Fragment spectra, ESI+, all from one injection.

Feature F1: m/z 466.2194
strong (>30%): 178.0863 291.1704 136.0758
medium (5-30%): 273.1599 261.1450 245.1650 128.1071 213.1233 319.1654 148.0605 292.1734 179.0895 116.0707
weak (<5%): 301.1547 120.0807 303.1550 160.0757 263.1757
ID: Likely formula C22H31N3O8 ([M+H]+, ion C22H32N3O8+). Class: Polypeptides. RT 2.6 min.
Peak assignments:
- m/z 116.0707 C5H10NO2+
- m/z 120.0807 C8H10N+
- m/z 128.1071 C7H14NO+
- m/z 136.0758 C8H10NO+
- m/z 148.0605 C5H10NO4+
- m/z 160.0757 C10H10NO+
- m/z 178.0863 C10H12NO2+
- m/z 213.1233 C10H17N2O3+
- m/z 245.1650 C15H21N2O+
- m/z 261.1450 C11H21N2O5+
- m/z 273.1599 C16H21N2O2+
- m/z 291.1704 C16H23N2O3+
- m/z 301.1547 C17H21N2O3+
- m/z 303.1550 C13H23N2O6+
- m/z 319.1654 C17H23N2O4+

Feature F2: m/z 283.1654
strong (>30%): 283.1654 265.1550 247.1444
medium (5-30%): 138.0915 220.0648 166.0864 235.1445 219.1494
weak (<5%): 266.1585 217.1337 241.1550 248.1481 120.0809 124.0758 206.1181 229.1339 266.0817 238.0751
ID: Likely formula C14H22N2O4 ([M+H]+, ion C14H23N2O4+). RT 2.6 min.
Peak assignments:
- m/z 120.0809 C8H10N+
- m/z 124.0758 C7H10NO+
- m/z 138.0915 C8H12NO+
- m/z 166.0864 C9H12NO2+
- m/z 206.1181 C12H16NO2+ loss of C2H7NO2
- m/z 217.1337 C13H17N2O+ loss of CH6O3
- m/z 219.1494 C13H19N2O+ loss of CH2O2 + H2O
- m/z 229.1339 C14H17N2O+ loss of 3 H2O
- m/z 235.1445 C13H19N2O2+ loss of CH4O2
- m/z 241.1550 C12H21N2O3+ loss of C2H2O
- m/z 247.1444 C14H19N2O2+ loss of 2 H2O
- m/z 265.1550 C14H21N2O3+ loss of H2O
- m/z 283.1654 C14H23N2O4+ (precursor)

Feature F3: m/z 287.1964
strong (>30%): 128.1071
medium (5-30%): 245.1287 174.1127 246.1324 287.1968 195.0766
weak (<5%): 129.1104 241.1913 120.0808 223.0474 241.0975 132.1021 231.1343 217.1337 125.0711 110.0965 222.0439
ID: Likely formula C14H26N2O4 ([M+H]+, ion C14H27N2O4+). Class: Carboxylic acids and derivatives. RT 2.6 min.
Peak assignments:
- m/z 128.1071 C7H14NO+
- m/z 174.1127 C8H16NO3+
- m/z 241.1913 C13H25N2O2+ loss of CH2O2
- m/z 287.1968 C14H27N2O4+ (precursor)

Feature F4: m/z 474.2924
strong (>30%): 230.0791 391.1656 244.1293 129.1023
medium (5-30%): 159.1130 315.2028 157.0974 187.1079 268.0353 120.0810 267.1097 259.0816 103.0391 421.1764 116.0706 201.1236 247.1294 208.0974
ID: Likely formula C21H39N5O7 ([M+H]+, ion C21H40N5O7+). RT 2.6 min.
Peak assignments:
- m/z 103.0391 C4H7O3+
- m/z 116.0706 C5H10NO2+
- m/z 120.0810 C8H10N+
- m/z 129.1023 C6H13N2O+
- m/z 157.0974 C7H13N2O2+
- m/z 159.1130 C7H15N2O2+
- m/z 187.1079 C8H15N2O3+
- m/z 201.1236 C9H17N2O3+
- m/z 208.0974 C11H14NO3+
- m/z 244.1293 C10H18N3O4+
- m/z 247.1294 C10H19N2O5+
- m/z 259.0816 C11H15O7+
- m/z 267.1097 C13H17NO5+•
- m/z 315.2028 C14H27N4O4+

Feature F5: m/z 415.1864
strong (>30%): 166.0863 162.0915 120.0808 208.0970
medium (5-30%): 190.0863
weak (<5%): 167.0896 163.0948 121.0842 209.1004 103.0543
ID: Ion formula C22H27N2O6+; adduct and structure open. Class: Carboxylic acids and derivatives. RT 2.7 min.
Ranked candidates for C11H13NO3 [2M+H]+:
- N-acetylphenylalanine, CC(=O)NC(Cc1ccccc1)C(=O)O, p=0.30
- not listed, p=0.70
Peak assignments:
- m/z 120.0808 C8H10N+
- m/z 162.0915 C10H12NO+
- m/z 166.0863 C9H12NO2+
- m/z 190.0863 C11H12NO2+
- m/z 208.0970 C11H14NO3+

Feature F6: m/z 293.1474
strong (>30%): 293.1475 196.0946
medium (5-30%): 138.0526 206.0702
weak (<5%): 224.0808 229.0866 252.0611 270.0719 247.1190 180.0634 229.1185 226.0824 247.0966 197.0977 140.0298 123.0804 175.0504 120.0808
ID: Likely formula C13H22N2O4 ([M+Na]+, ion C13H22N2NaO4+). Class: Carboxylic acids and derivatives. This ion alone may not settle the call. RT 2.7 min.
Peak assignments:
- m/z 138.0526 C5H9NNaO2+
- m/z 180.0634 C7H11NNaO3+
- m/z 196.0946 C8H15NNaO3+ loss of C5H7NO
- m/z 229.1185 C10H17N2O4+ loss of C3H5Na
- m/z 293.1475 C13H22N2NaO4+ (precursor)

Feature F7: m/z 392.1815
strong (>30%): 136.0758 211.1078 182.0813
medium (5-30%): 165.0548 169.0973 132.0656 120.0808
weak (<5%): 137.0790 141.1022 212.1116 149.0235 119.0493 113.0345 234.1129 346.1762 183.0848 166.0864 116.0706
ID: Likely formula C19H25N3O6 ([M+H]+, ion C19H26N3O6+). RT 2.7 min.
Peak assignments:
- m/z 120.0808 C8H10N+
- m/z 132.0656 C5H10NO3+
- m/z 136.0758 C8H10NO+
- m/z 141.1022 C7H13N2O+
- m/z 149.0235 C8H5O3+
- m/z 165.0548 C9H9O3+
- m/z 169.0973 C8H13N2O2+
- m/z 182.0813 C9H12NO3+
- m/z 211.1078 C10H15N2O3+

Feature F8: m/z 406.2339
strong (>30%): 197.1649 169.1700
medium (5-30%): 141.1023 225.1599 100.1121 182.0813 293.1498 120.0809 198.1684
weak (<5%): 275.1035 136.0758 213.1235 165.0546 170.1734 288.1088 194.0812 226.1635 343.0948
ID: Likely formula C21H31N3O5 ([M+H]+, ion C21H32N3O5+). RT 2.7 min.
Peak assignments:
- m/z 100.1121 C6H14N+
- m/z 120.0809 C8H10N+
- m/z 141.1023 C7H13N2O+
- m/z 169.1700 C10H21N2+
- m/z 182.0813 C9H12NO3+
- m/z 197.1649 C11H21N2O+
- m/z 225.1599 C12H21N2O2+
- m/z 293.1498 C15H21N2O4+

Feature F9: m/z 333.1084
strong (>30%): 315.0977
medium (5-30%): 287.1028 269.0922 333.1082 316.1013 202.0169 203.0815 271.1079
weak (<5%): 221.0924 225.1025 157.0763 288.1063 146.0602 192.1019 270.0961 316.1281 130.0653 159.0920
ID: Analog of Malonyltryptophan (O=C(O)CC(=O)NC(Cc1c[nH]c2ccccc12)C(=O)O); mass difference +42.0106, +C2H2O. So [M+H]+ of C16H16N2O6. The link is tentative. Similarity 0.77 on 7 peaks. RT 2.8 min.
Peak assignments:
- m/z 130.0653 C9H8N+
- m/z 159.0920 C10H11N2+
- m/z 269.0922 C15H13N2O3+ loss of CH2O2 + H2O
- m/z 271.1079 C15H15N2O3+ loss of CH2O3
- m/z 287.1028 C15H15N2O4+ loss of CH2O2
- m/z 315.0977 C16H15N2O5+ loss of H2O
- m/z 333.1082 C16H17N2O6+ (precursor)

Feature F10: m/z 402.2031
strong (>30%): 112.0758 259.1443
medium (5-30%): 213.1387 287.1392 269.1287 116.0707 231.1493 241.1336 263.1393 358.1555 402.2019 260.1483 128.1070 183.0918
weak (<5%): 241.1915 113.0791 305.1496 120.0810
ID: Likely formula C21H27N3O5 ([M+H]+, ion C21H28N3O5+). RT 2.8 min.
Peak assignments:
- m/z 112.0758 C6H10NO+
- m/z 116.0707 C5H10NO2+
- m/z 128.1070 C7H14NO+
- m/z 183.0918 C12H11N2+
- m/z 213.1387 C14H17N2+
- m/z 231.1493 C14H19N2O+
- m/z 241.1336 C15H17N2O+
- m/z 259.1443 C15H19N2O2+
- m/z 263.1393 C14H19N2O3+
- m/z 269.1287 C16H17N2O2+
- m/z 287.1392 C16H19N2O3+
- m/z 402.2019 C21H28N3O5+ (precursor)

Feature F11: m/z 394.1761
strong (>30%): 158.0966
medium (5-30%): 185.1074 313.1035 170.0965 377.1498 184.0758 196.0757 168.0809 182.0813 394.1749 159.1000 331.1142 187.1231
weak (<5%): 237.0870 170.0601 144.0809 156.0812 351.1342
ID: Likely formula C22H23N3O4 ([M+H]+, ion C22H24N3O4+). RT 2.8 min.
Ranked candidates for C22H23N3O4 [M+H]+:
- CC1NC(C(=O)NC(Cc2ccc(O)cc2)C(=O)O)Cc2c1[nH]c1ccccc21 (in silico), p=0.16
- not listed, p=0.84
Peak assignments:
- m/z 144.0809 C10H10N+
- m/z 156.0812 C11H10N+
- m/z 158.0966 C11H12N+
- m/z 168.0809 C12H10N+
- m/z 170.0601 C11H8NO+
- m/z 170.0965 C12H12N+
- m/z 182.0813 C9H12NO3+
- m/z 184.0758 C12H10NO+
- m/z 185.1074 C12H13N2+
- m/z 187.1231 C12H15N2+
- m/z 196.0757 C13H10NO+
- m/z 237.0870 C11H13N2O4+
- m/z 377.1498 C22H21N2O4+ loss of NH3
- m/z 394.1749 C22H24N3O4+ (precursor)

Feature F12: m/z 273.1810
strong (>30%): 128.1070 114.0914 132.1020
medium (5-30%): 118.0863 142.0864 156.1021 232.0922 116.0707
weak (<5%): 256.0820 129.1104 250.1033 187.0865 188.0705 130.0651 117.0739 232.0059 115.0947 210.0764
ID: Likely formula C13H24N2O4 ([M+H]+, ion C13H25N2O4+). Class: Carboxylic acids and derivatives. RT 2.9 min.
Peak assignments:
- m/z 114.0914 C6H12NO+
- m/z 116.0707 C5H10NO2+
- m/z 118.0863 C5H12NO2+
- m/z 128.1070 C7H14NO+
- m/z 132.1020 C6H14NO2+
- m/z 142.0864 C7H12NO2+
- m/z 156.1021 C8H14NO2+

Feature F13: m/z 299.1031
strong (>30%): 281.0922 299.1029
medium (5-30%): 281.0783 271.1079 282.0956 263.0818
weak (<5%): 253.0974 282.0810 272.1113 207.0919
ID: Likely formula C16H14N2O4 ([M+H]+, ion C16H15N2O4+). RT 2.9 min.
Ranked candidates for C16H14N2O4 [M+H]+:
- O=C(O)CCCc1nc(C(=O)O)cc2c1[nH]c1ccccc12 (in silico), p=0.17
- not listed, p=0.83
Peak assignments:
- m/z 253.0974 C15H13N2O2+ loss of CH2O2
- m/z 263.0818 C16H11N2O2+ loss of 2 H2O
- m/z 271.1079 C15H15N2O3+ loss of CO
- m/z 281.0922 C16H13N2O3+ loss of H2O
- m/z 299.1029 C16H15N2O4+ (precursor)

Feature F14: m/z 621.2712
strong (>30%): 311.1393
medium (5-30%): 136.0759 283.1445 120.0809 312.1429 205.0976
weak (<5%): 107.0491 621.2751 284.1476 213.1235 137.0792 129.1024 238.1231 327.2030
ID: Ion formula C36H37N4O6+; adduct and structure open. Class: Carboxylic acids and derivatives. RT 3.0 min.
Peak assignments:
- m/z 120.0809 C8H10N+
- m/z 136.0759 C8H10NO+
- m/z 205.0976 C11H13N2O2+
- m/z 283.1445 C17H19N2O2+
- m/z 311.1393 C18H19N2O3+
- m/z 621.2751 C36H37N4O6+ (precursor)

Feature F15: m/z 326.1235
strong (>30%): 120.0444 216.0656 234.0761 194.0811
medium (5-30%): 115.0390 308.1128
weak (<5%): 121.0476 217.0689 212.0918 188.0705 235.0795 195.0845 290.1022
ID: Likely formula C15H19NO7 ([M+H]+, ion C15H20NO7+). Class: Benzene and substituted derivatives. RT 3.1 min.
Ranked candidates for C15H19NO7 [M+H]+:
- O=C(O)CCCC(=O)Nc1ccccc1C(=O)OCC(O)CO (in silico), p=0.21
- not listed, p=0.79
Peak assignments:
- m/z 115.0390 C5H7O3+
- m/z 120.0444 C7H6NO+
- m/z 194.0811 C10H12NO3+
- m/z 216.0656 C12H10NO3+
- m/z 234.0761 C12H12NO4+ loss of C3H8O3
- m/z 308.1128 C15H18NO6+ loss of H2O

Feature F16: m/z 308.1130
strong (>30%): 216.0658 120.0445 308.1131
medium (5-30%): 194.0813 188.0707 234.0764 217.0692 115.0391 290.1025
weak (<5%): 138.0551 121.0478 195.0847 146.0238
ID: Ion formula C15H18NO6+; adduct and structure open. RT 3.1 min.
Peak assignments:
- m/z 115.0391 C5H7O3+
- m/z 120.0445 C7H6NO+
- m/z 138.0551 C7H8NO2+
- m/z 188.0707 C11H10NO2+
- m/z 194.0813 C10H12NO3+
- m/z 216.0658 C12H10NO3+ loss of C3H8O3
- m/z 234.0764 C12H12NO4+ loss of C3H6O2
- m/z 290.1025 C15H16NO5+ loss of H2O
- m/z 308.1131 C15H18NO6+ (precursor)

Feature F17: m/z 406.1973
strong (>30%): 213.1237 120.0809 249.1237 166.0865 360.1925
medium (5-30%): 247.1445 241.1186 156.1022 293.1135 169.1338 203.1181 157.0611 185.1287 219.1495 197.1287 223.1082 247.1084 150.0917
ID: Likely formula C20H27N3O6 ([M+H]+, ion C20H28N3O6+). RT 3.2 min.
Peak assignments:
- m/z 120.0809 C8H10N+
- m/z 150.0917 C9H12NO+
- m/z 156.1022 C8H14NO2+
- m/z 157.0611 C6H9N2O3+
- m/z 166.0865 C9H12NO2+
- m/z 169.1338 C9H17N2O+
- m/z 185.1287 C9H17N2O2+
- m/z 197.1287 C10H17N2O2+
- m/z 203.1181 C12H15N2O+
- m/z 213.1237 C10H17N2O3+
- m/z 219.1495 C13H19N2O+
- m/z 223.1082 C11H15N2O3+
- m/z 241.1186 C11H17N2O4+
- m/z 247.1084 C13H15N2O3+
- m/z 247.1445 C14H19N2O2+
- m/z 249.1237 C13H17N2O3+
- m/z 293.1135 C14H17N2O5+
- m/z 360.1925 C19H26N3O4+ loss of CH2O2

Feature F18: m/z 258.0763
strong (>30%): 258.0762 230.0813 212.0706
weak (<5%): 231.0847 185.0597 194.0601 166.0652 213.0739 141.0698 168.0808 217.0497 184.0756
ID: Likely formula C14H11NO4 ([M+H]+, ion C14H12NO4+). RT 3.3 min.
Peak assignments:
- m/z 166.0652 C12H8N+ loss of C2H4O4
- m/z 185.0597 C12H9O2+ loss of C2H3NO2
- m/z 194.0601 C13H8NO+ loss of CH2O2 + H2O
- m/z 212.0706 C13H10NO2+ loss of CH2O2
- m/z 230.0813 C13H12NO3+ loss of CO
- m/z 258.0762 C14H12NO4+ (precursor)

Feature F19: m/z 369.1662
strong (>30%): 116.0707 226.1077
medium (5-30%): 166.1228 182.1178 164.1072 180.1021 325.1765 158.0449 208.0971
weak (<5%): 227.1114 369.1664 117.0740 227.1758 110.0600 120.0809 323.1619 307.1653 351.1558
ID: Likely formula C17H24N2O7 ([M+H]+, ion C17H25N2O7+). Class: Carboxylic acids and derivatives. RT 3.3 min.
Peak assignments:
- m/z 116.0707 C5H10NO2+
- m/z 158.0449 C6H8NO4+
- m/z 164.1072 C10H14NO+
- m/z 166.1228 C10H16NO+
- m/z 180.1021 C10H14NO2+
- m/z 182.1178 C10H16NO2+
- m/z 208.0971 C11H14NO3+
- m/z 226.1077 C11H16NO4+
- m/z 325.1765 C16H25N2O5+ loss of CO2
- m/z 369.1664 C17H25N2O7+ (precursor)

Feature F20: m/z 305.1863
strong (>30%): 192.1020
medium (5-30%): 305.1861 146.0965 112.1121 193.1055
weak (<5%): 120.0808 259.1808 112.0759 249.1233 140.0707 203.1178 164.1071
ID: Likely formula C17H24N2O3 ([M+H]+, ion C17H25N2O3+). Class: Carboxylic acids and derivatives. RT 3.3 min.
Peak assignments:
- m/z 112.1121 C7H14N+
- m/z 146.0965 C10H12N+
- m/z 192.1020 C11H14NO2+
- m/z 305.1861 C17H25N2O3+ (precursor)

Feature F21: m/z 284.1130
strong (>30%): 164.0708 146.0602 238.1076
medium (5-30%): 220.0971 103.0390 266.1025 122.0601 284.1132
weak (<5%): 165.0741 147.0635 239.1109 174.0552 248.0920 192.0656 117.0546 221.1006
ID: Likely formula C13H17NO6 ([M+H]+, ion C13H18NO6+). RT 3.4 min.
Peak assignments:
- m/z 103.0390 C4H7O3+
- m/z 122.0601 C7H8NO+
- m/z 146.0602 C9H8NO+
- m/z 164.0708 C9H10NO2+
- m/z 220.0971 C12H14NO3+ loss of CH2O2 + H2O
- m/z 238.1076 C12H16NO4+ loss of CH2O2
- m/z 266.1025 C13H16NO5+ loss of H2O
- m/z 284.1132 C13H18NO6+ (precursor)

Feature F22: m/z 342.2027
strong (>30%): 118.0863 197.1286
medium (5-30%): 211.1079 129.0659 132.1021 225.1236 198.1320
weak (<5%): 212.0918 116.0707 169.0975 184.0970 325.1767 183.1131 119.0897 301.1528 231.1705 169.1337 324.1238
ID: Likely formula C16H27N3O5 ([M+H]+, ion C16H28N3O5+). RT 3.4 min.
Peak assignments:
- m/z 116.0707 C5H10NO2+
- m/z 118.0863 C5H12NO2+
- m/z 129.0659 C5H9N2O2+
- m/z 132.1021 C6H14NO2+
- m/z 197.1286 C10H17N2O2+
- m/z 211.1079 C10H15N2O3+
- m/z 212.0918 C10H14NO4+
- m/z 225.1236 C11H17N2O3+

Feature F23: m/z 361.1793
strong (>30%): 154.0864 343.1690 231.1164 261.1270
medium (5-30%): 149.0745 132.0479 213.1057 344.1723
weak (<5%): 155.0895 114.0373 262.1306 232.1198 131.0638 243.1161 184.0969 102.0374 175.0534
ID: Likely formula C16H28N2O5S ([M+H]+, ion C16H29N2O5S+). RT 3.8 min.
Peak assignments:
- m/z 114.0373 C5H8NS+
- m/z 132.0479 C5H10NOS+
- m/z 149.0745 C5H13N2OS+
- m/z 154.0864 C8H12NO2+
- m/z 213.1057 C10H17N2OS+
- m/z 231.1164 C10H19N2O2S+
- m/z 261.1270 C11H21N2O3S+
- m/z 343.1690 C16H27N2O4S+ loss of H2O

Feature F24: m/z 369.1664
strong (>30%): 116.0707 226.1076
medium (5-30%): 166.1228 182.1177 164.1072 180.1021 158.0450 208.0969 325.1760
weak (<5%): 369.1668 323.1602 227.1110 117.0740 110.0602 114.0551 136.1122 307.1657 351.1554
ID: Likely formula C17H24N2O7 ([M+H]+, ion C17H25N2O7+). Class: Carboxylic acids and derivatives. RT 4.0 min.
Peak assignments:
- m/z 116.0707 C5H10NO2+
- m/z 158.0450 C6H8NO4+
- m/z 164.1072 C10H14NO+
- m/z 166.1228 C10H16NO+
- m/z 180.1021 C10H14NO2+
- m/z 182.1177 C10H16NO2+
- m/z 208.0969 C11H14NO3+
- m/z 226.1076 C11H16NO4+
- m/z 325.1760 C16H25N2O5+ loss of CO2
- m/z 369.1668 C17H25N2O7+ (precursor)

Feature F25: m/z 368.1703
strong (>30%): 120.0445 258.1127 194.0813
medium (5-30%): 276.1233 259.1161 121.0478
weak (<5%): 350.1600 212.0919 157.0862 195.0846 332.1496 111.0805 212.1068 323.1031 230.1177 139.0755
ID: Likely formula C18H25NO7 ([M+H]+, ion C18H26NO7+). Class: Benzene and substituted derivatives. RT 4.5 min.
Ranked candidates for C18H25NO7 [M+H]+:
- O=C(O)CCCCCCC(=O)Nc1ccccc1C(=O)OCC(O)CO (in silico), p=0.14
- not listed, p=0.86
Peak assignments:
- m/z 120.0445 C7H6NO+
- m/z 194.0813 C10H12NO3+
- m/z 212.0919 C10H14NO4+
- m/z 258.1127 C15H16NO3+
- m/z 276.1233 C15H18NO4+ loss of C3H8O3
- m/z 350.1600 C18H24NO6+ loss of H2O

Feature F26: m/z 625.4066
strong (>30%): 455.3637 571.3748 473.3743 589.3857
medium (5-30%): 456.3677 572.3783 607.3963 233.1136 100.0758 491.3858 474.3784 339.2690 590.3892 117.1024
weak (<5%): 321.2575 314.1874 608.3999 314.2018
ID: Likely formula C33H56N2O9 ([M+H]+, ion C33H57N2O9+). Class: Steroids and steroid derivatives. RT 4.8 min.
Peak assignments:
- m/z 100.0758 C5H10NO+
- m/z 117.1024 C5H13N2O+
- m/z 233.1136 C9H17N2O5+
- m/z 321.2575 C24H33+
- m/z 339.2690 C24H35O+
- m/z 455.3637 C29H47N2O2+
- m/z 473.3743 C29H49N2O3+
- m/z 491.3858 C29H51N2O4+
- m/z 571.3748 C33H51N2O6+ loss of 3 H2O
- m/z 589.3857 C33H53N2O7+ loss of 2 H2O
- m/z 607.3963 C33H55N2O8+ loss of H2O

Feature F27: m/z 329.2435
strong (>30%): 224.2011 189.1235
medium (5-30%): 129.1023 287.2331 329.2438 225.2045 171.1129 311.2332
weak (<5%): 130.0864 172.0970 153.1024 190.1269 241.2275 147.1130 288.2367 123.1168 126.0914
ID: Likely formula C17H32N2O4 ([M+H]+, ion C17H33N2O4+). Class: Carboxylic acids and derivatives. RT 5.0 min.
Ranked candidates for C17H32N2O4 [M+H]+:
- CCCCCCCCC(=O)NCCCCC(NC(C)=O)C(=O)O (in silico), p=0.13
- not listed, p=0.87
Peak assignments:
- m/z 129.1023 C6H13N2O+
- m/z 130.0864 C6H12NO2+
- m/z 171.1129 C8H15N2O2+
- m/z 189.1235 C8H17N2O3+
- m/z 224.2011 C14H26NO+
- m/z 287.2331 C15H31N2O3+ loss of C2H2O
- m/z 311.2332 C17H31N2O3+ loss of H2O
- m/z 329.2438 C17H33N2O4+ (precursor)

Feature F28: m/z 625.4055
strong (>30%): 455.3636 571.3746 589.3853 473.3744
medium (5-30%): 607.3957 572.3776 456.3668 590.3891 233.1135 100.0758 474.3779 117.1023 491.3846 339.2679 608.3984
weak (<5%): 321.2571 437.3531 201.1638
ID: Likely formula C33H56N2O9 ([M+H]+, ion C33H57N2O9+). Class: Steroids and steroid derivatives. RT 5.4 min.
Peak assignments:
- m/z 100.0758 C5H10NO+
- m/z 117.1023 C5H13N2O+
- m/z 233.1135 C9H17N2O5+
- m/z 339.2679 C24H35O+
- m/z 455.3636 C29H47N2O2+
- m/z 473.3744 C29H49N2O3+
- m/z 491.3846 C29H51N2O4+
- m/z 571.3746 C33H51N2O6+ loss of 3 H2O
- m/z 589.3853 C33H53N2O7+ loss of 2 H2O
- m/z 607.3957 C33H55N2O8+ loss of H2O

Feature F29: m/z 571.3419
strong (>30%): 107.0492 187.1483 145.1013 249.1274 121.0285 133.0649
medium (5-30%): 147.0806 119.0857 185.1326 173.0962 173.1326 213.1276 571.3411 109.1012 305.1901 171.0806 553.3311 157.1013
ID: Ion formula probably C37H47O5+. RT 5.5 min.
Peak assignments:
- m/z 107.0492 C7H7O+
- m/z 109.1012 C8H13+
- m/z 119.0857 C9H11+
- m/z 121.0285 C7H5O2+
- m/z 133.0649 C9H9O+
- m/z 145.1013 C11H13+
- m/z 147.0806 C10H11O+
- m/z 157.1013 C12H13+
- m/z 171.0806 C12H11O+
- m/z 173.0962 C12H13O+
- m/z 173.1326 C13H17+
- m/z 185.1326 C14H17+
- m/z 187.1483 C14H19+
- m/z 213.1276 C15H17O+
- m/z 249.1274 C18H17O+
- m/z 305.1901 C22H25O+
- m/z 553.3311 C37H45O4+ loss of H2O
- m/z 571.3411 C37H47O5+ (precursor)

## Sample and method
Sample origin: Chitinophaga sp. YR627
Mass spectrometer: Q Exactive
Preparation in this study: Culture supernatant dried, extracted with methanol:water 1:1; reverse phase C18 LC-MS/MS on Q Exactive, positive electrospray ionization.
Sample metadata: medium: R2A; strain: Chitinophaga sp. YR627; extract: methanol-water (1:1); material: culture supernatant; method: C18 reverse phase, positive mode, Q Exactive
Dataset: Populus trees 153 microbial isolates
Accession: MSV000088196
